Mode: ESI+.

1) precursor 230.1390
++ 10 to 50%: 195.1016 [C11H15O3+],111.0805 [C7H11O+],135.0805 [C9H11O+],137.0599 [C8H9O2+],93.0700 [C7H9+],230.1397 [C11H20NO4+ (precursor)],107.0857 [C8H11+] | +++ over 50%: 155.0704 [C8H11O3+],153.0911 [C9H13O2+],213.1123 [C11H17O4+]
-> Ion formula C11H20NO4+; adduct and structure open. It comes off at 2.0 min.

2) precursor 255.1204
++ 10 to 50%: 123.1169 [C9H15+],112.0757,186.1489,231.9344,236.9388 | +++ over 50%: 181.0836 [C8H14NaO3+],208.1310,255.1221 [C11H20NaO5+ (precursor)],213.9227,123.0417 [C5H8NaO2+]
-> Likely formula C11H20O5 ([M+Na]+, ion C11H20NaO5+). It comes off at 2.0 min.

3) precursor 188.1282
+ up to 10%: 125.0599 [C7H9O2+],107.0856 [C8H11+],93.0701,171.1015,188.1284 [C9H18NO3+ (precursor)] | ++ 10 to 50%: 111.0806 [C7H11O+],125.0962 [C8H13O+],153.0913 [C9H13O2+] | +++ over 50%: 170.1178 [C9H16NO2+],142.1228 [C8H16NO+]
-> Likely formula C9H17NO3 ([M+H]+, ion C9H18NO3+). Likely class: Fatty Acyls. It comes off at 2.0 min.
Structure candidates for C9H17NO3 [M+H]+, most likely first: 9-amino-9-oxononanoic acid, NC(=O)CCCCCCCC(=O)O 52% | 8-amino-7-oxononanoic acid, CC(N)C(=O)CCCCCC(=O)O 7% | 8-amino-2-methyl-8-oxooctanoic acid, CC(CCCCCC(N)=O)C(=O)O 5% | other 36%

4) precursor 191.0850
++ 10 to 50%: 149.0745 [C5H13N2OS+],102.0373 [C4H8NS+],132.0479 [C5H10NOS+],114.0377 [C5H8NS+],174.0585 [C7H12NO2S+],78.0375 [C2H8NS+] | +++ over 50%: 114.0551 [C5H8NO2+],120.0479 [C4H10NOS+],191.0850 [C7H15N2O2S+ (precursor)],103.0214 [C4H7OS+]
-> Ion formula C7H15N2O2S+; adduct and structure open. Likely class: Carboxylic acids and derivatives. It comes off at 2.0 min.

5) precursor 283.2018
+ up to 10%: 156.1386 [C9H18NO+],110.0602 [C6H8NO+],111.0442 [C6H7O2+],192.1383 [C12H18NO+],128.0708 [C6H10NO2+],123.1168 [C9H15+],84.0809 [C5H10N+] | ++ 10 to 50%: 138.1278 [C9H16N+],265.1914 [C15H25N2O2+] | +++ over 50%: 283.2019 [C15H27N2O3+ (precursor)]
-> Ion formula C15H27N2O3+; adduct and structure open. It comes off at 2.1 min.

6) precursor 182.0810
+ up to 10%: 123.0802 [C8H11O+],136.0846,140.0164,164.1067 | ++ 10 to 50%: 153.0548 [C8H9O3+],109.0285 [C6H5O2+],141.0547 [C7H9O3+],167.0578 [C8H9NO3+•],124.0840 | +++ over 50%: 182.0814 [C9H12NO3+ (precursor)]
-> Ion formula C9H12NO3+; adduct and structure open. It comes off at 2.1 min.

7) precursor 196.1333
+ up to 10%: 94.0653 [C6H8N+],151.0394,140.0708 [C7H10NO2+],113.9640,113.0708,95.0605,131.9744 | +++ over 50%: 122.0601 [C7H8NO+],178.1228 [C11H16NO+],196.1333 [C11H18NO2+ (precursor)]
-> Ion formula C11H18NO2+; adduct and structure open. It comes off at 2.1 min.

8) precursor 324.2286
+ up to 10%: 187.1443 [C9H19N2O2+],260.2015,152.1072,164.1069,145.1014 | ++ 10 to 50%: 324.2285 [C17H30N3O3+ (precursor)],138.0915 [C8H12NO+] | +++ over 50%: 220.1700 [C14H22NO+],277.2278
-> Tentative composition C17H30N3O3+. It comes off at 2.1 min.

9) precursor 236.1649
+ up to 10%: 98.0965 [C6H12N+],91.0543 [C7H7+],204.1213 | ++ 10 to 50%: 137.0599 [C8H9O2+],236.1653 [C14H22NO2+ (precursor)],100.1122 [C6H14N+] | +++ over 50%: 218.1543 [C14H20NO+],119.0493 [C8H7O+]
-> Likely formula C14H21NO2 ([M+H]+, ion C14H22NO2+). It comes off at 2.2 min.

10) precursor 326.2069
+ up to 10%: 262.1808,133.0858,89.0596,204.1387 [C13H18NO+],191.9866,107.0489 [C7H7O+],280.2124 | ++ 10 to 50%: 222.1490 [C13H20NO2+] | +++ over 50%: 326.2073 [C16H28N3O4+ (precursor)],279.2072
-> Formula only (level 4): C16H27N3O4, [M+H]+. It comes off at 2.2 min.

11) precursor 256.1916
+ up to 10%: 128.1070 [C7H14NO+],232.9288,238.1437,250.9385,129.1103 | ++ 10 to 50%: 142.0864 [C7H12NO2+],156.1022 [C8H14NO2+],88.0758 [C4H10NO+],151.1116 [C10H15O+] | +++ over 50%: 256.1909 [C14H26NO3+ (precursor)]
-> Ion formula C14H26NO3+; adduct and structure open. It comes off at 2.2 min.

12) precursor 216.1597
++ 10 to 50%: 198.1490 [C11H20NO2+],125.0961 [C8H13O+],107.0859 [C8H11+],153.0913 [C9H13O2+],111.0807 [C7H11O+],93.0703 [C7H9+],156.1385 [C9H18NO+],123.0806 [C8H11O+],169.9733 | +++ over 50%: 216.1595 [C11H22NO3+ (precursor)]
-> Ion formula C11H22NO3+; adduct and structure open. It comes off at 2.2 min.

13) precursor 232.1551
+ up to 10%: 99.0804 [C6H11O+],215.1282 [C11H19O4+],111.0442 [C6H7O2+],137.0960 [C9H13O+] | ++ 10 to 50%: 151.1119 [C10H15O+],169.1225 [C10H17O2+],133.1014 [C10H13+],155.0707 [C8H11O3+] | +++ over 50%: 197.1173 [C11H17O3+],179.1068 [C11H15O2+]
-> Likely formula C11H18O4 ([M+NH4]+, ion C11H22NO4+). It comes off at 2.2 min.

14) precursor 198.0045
+ up to 10%: 144.9662,133.9502,91.0543,156.9662,151.9606 | ++ 10 to 50%: 182.9809 [C7H5NOS2+•],136.0216 [C7H6NS+],126.9555 [C4HNS2+•] | +++ over 50%: 179.9938 [C8H6NS2+],198.0043 [C8H8NOS2+ (precursor)]
-> Likely formula C8H7NOS2 ([M+H]+, ion C8H8NOS2+). It comes off at 2.3 min.
Structure candidates for C8H7NOS2 [M+H]+, most likely first: 2-methylsulfinyl-1,3-benzothiazole, CS(=O)c1nc2ccccc2s1 (in silico) 20% | other 80%

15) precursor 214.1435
++ 10 to 50%: 123.0805 [C8H11O+],120.0557,136.0507,100.1122 [C6H14N+],105.0700 [C8H9+],115.0391 [C5H7O3+],168.1385 [C10H18NO+] | +++ over 50%: 196.1333 [C11H18NO2+],151.0755 [C9H11O2+],214.1442 [C11H20NO3+ (precursor)]
-> Ion formula C11H20NO3+; adduct and structure open. It comes off at 2.3 min.

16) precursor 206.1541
+ up to 10%: 83.0857 | +++ over 50%: 107.0492 [C7H7O+],100.1121 [C6H14N+],206.1541 [C13H20NO+ (precursor)]
-> Likely formula C13H19NO ([M+H]+, ion C13H20NO+). Likely class: Phenols. It comes off at 2.3 min.
Structure candidates for C13H19NO [M+H]+, most likely first: 2-[(cyclohexylamino)methyl]phenol, Oc1ccccc1CNC1CCCCC1 46% | other 54%

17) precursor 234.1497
+ up to 10%: 155.0704,111.0442 [C6H7O2+],135.0441 [C8H7O2+],83.0858 [C6H11+],134.0600 [C8H8NO+],129.0549 | ++ 10 to 50%: 152.0708 [C8H10NO2+],217.1075,173.0810 | +++ over 50%: 234.1492 [C14H20NO2+ (precursor)]
-> Ion formula C14H20NO2+; adduct and structure open. It comes off at 2.3 min.

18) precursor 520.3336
+ up to 10%: 206.1534,221.1384 [C10H21O5+],100.1118,459.2798,75.0996 | ++ 10 to 50%: 177.1125 [C8H17O4+],503.3076 [C22H47O12+],87.0442 [C4H7O2+] | +++ over 50%: 89.0598 [C4H9O2+],133.0860 [C6H13O3+]
-> [M+NH4]+ of undecaethylene glycol (C22H46O12); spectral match. OCCOCCOCCOCCOCCOCCOCCOCCOCCOCCOCCO A positional isomer or stereoisomer could give the same spectrum. Belongs to Organic oxygen compounds / Organooxygen compounds. It comes off at 2.3 min.

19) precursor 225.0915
++ 10 to 50%: 179.0855 [C14H11+],197.0962 [C14H13O+],210.0677 [C14H10O2+•],207.0806 [C15H11O+],182.0727 [C13H10O+•],119.0492 [C8H7O+],137.0598 [C8H9O2+],91.0543 [C7H7+],155.0704 | +++ over 50%: 225.0912 [C15H13O2+ (precursor)]
-> Ion formula C15H13O2+; adduct and structure open. It comes off at 2.3 min.

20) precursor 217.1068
+ up to 10%: 97.0649 [C6H9O+] | ++ 10 to 50%: 129.0547 [C6H9O3+],101.0598 [C5H9O2+],83.0493 [C5H7O+],89.0598 [C4H9O2+],199.0965 [C10H15O4+] | +++ over 50%: 173.0811 [C8H13O4+],155.0704 [C8H11O3+],217.1073 [C10H17O5+ (precursor)],111.0442 [C6H7O2+]
-> Ion formula C10H17O5+; adduct and structure open. It comes off at 2.4 min.

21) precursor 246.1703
+ up to 10%: 169.1225 [C10H17O2+],123.1169 [C9H15+] | ++ 10 to 50%: 193.1224 [C12H17O2+],119.0857 [C9H11+],113.0598 [C6H9O2+],175.1120 [C12H15O+] | +++ over 50%: 211.1331 [C12H19O3+],147.1169 [C11H15+],101.0598 [C5H9O2+],151.1119 [C10H15O+]
-> Ion formula C12H24NO4+; adduct and structure open. It comes off at 2.4 min.

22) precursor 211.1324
+ up to 10%: 211.1322 [C12H19O3+ (precursor)],133.1013 [C10H13+] | ++ 10 to 50%: 147.1170 [C11H15+],119.0857 [C9H11+],193.1225 [C12H17O2+],175.1118 [C12H15O+],123.1169 [C9H15+],123.0806 [C8H11O+],107.0857 [C8H11+] | +++ over 50%: 151.1119 [C10H15O+]
-> Ion formula C12H19O3+; adduct and structure open. It comes off at 2.4 min.

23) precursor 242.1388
+ up to 10%: 81.0701 [C6H9+],161.0963 [C11H13O+],127.0753 [C7H11O2+],109.0649 [C7H9O+],189.0912 [C12H13O2+] | ++ 10 to 50%: 225.1124 [C12H17O4+],137.0599 [C8H9O2+],207.1018 [C12H15O3+],111.0442 [C6H7O2+] | +++ over 50%: 155.0704 [C8H11O3+]
-> Likely formula C12H16O4 ([M+NH4]+, ion C12H20NO4+). It comes off at 2.4 min.

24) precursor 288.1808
++ 10 to 50%: 113.0597 [C6H9O2+],185.0815 [C9H13O4+],97.0649 [C6H9O+],137.0598 [C8H9O2+] | +++ over 50%: 235.1331 [C14H19O3+],139.0753 [C8H11O2+],167.0704,253.1439 [C14H21O4+],217.1222 [C14H17O2+],125.0598 [C7H9O2+]
-> Likely formula C14H22O5 ([M+NH4]+, ion C14H26NO5+). It comes off at 2.4 min.

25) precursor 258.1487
+ up to 10%: 107.0493 [C7H7O+],137.0597 [C8H9O2+],185.0965,91.0544,152.1070,223.1330,205.1225 | ++ 10 to 50%: 258.1491 [C16H20NO2+ (precursor)],119.0493 [C8H7O+] | +++ over 50%: 213.0912 [C14H13O2+]
-> Ion formula C16H20NO2+; adduct and structure open. Likely class: Benzene and substituted derivatives. It comes off at 2.4 min.

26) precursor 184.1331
+ up to 10%: 83.0858 [C6H11+],166.1226 [C10H16NO+],113.9637,93.0700 [C7H9+],100.1122 [C6H14N+],111.0806 [C7H11O+] | ++ 10 to 50%: 102.0551 [C4H8NO2+],85.0286 [C4H5O2+],84.0446 [C4H6NO+] | +++ over 50%: 184.1333 [C10H18NO2+ (precursor)]
-> Ion formula C10H18NO2+; adduct and structure open. It comes off at 2.4 min.

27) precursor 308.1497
+ up to 10%: 179.0856 [C14H11+],181.1012 [C14H13+],181.0649 [C13H9O+] | ++ 10 to 50%: 273.1124 [C16H17O4+],197.0962 [C14H13O+],209.0963 [C15H13O+],137.0598 [C8H9O2+] | +++ over 50%: 225.0912 [C15H13O2+],237.0913 [C16H13O2+],255.1018 [C16H15O3+]
-> Ion formula C16H22NO5+; adduct and structure open. It comes off at 2.4 min.
Structure candidates for C16H18O5 [M+NH4]+, most likely first: OCc1cc(Cc2cc(CO)c(O)c(CO)c2)ccc1O 13% | OCc1cc(Cc2cccc(CO)c2O)cc(CO)c1O 8% | OCc1cc(CO)c(O)c(Cc2cccc(CO)c2O)c1 8% | OCc1cccc(Oc2cccc(CO)c2CO)c1CO 3% | other 68%

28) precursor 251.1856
+ up to 10%: 147.0806,99.0805 [C6H11O+],135.1018 [C6H15O3+],193.1438,107.0493,115.0755 | ++ 10 to 50%: 251.1857 [C12H27O5+ (precursor)],193.0838,175.1331 [C9H19O3+] | +++ over 50%: 117.0911 [C6H13O2+]
-> Likely formula C12H26O5 ([M+H]+, ion C12H27O5+). Likely class: Organooxygen compounds. It comes off at 2.4 min.
Structure candidates for C12H26O5 [M+H]+, most likely first: CC(O)COCC(C)OC(C)COCC(C)O 29% | Tetrapropylene glycol, CC(O)COC(C)COC(C)COC(C)CO 18% | CC(O)COC(C)COCC(C)OCC(C)O 17% | 1-[2-[2-(2-hydroxypropoxy)propoxy]propoxy]propan-2-ol, CC(O)COCC(C)OCC(C)OCC(C)O 9% | 3-[3-[3-(3-hydroxypropoxy)propoxy]propoxy]propan-1-ol, OCCCOCCCOCCCOCCCO 9% | other 18%

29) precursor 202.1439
+ up to 10%: 128.9508,167.1068 [C10H15O2+],146.9614,202.1440 [C10H20NO3+ (precursor)],83.0858,149.0965 | ++ 10 to 50%: 156.1385 [C9H18NO+],111.0805 [C7H11O+] | +++ over 50%: 184.1334 [C10H18NO2+],139.0755 [C8H11O2+]
-> Likely formula C10H19NO3 ([M+H]+, ion C10H20NO3+). Likely class: Fatty Acyls. It comes off at 2.5 min.
Structure candidates for C10H19NO3 [M+H]+, most likely first: 8-(dimethylamino)-8-oxooctanoic acid, CN(C)C(=O)CCCCCCC(=O)O (in silico) 19% | other 81%

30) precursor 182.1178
+ up to 10%: 82.0290 | ++ 10 to 50%: 182.1178 [C10H16NO2+ (precursor)],83.0130 [C4H3O2+],83.0857 [C6H11+] | +++ over 50%: 100.0394 [C4H6NO2+]
-> Likely formula C10H15NO2 ([M+H]+, ion C10H16NO2+). It comes off at 2.5 min.
Structure candidates for C10H15NO2 [M+H]+, most likely first: O=CC=CC(=O)NC1CCCCC1 (in silico) 14% | other 86%

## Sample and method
Source: Marinobacter
Mass spectrometer: Q Exactive
Preparation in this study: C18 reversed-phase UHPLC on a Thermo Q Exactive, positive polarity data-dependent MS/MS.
Data set: Bacterial inhibitory zone exp 20190118
Tags: bacteria
